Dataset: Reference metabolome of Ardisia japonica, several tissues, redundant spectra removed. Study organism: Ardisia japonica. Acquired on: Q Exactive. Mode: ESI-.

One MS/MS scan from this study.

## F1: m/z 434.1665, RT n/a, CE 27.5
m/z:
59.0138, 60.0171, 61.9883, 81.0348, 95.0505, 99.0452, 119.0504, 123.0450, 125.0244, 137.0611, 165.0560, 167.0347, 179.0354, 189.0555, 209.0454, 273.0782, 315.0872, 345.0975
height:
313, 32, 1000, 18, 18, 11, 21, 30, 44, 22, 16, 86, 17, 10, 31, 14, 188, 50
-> Level 4: C18H28NO11-.
Assigned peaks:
  m/z 59.0138 C2H3O2-
  m/z 125.0244 C6H5O3-
  m/z 167.0347 C8H7O4-
  m/z 315.0872 C17H15O6-
  m/z 345.0975 C18H17O7- (H11NO4 lost)
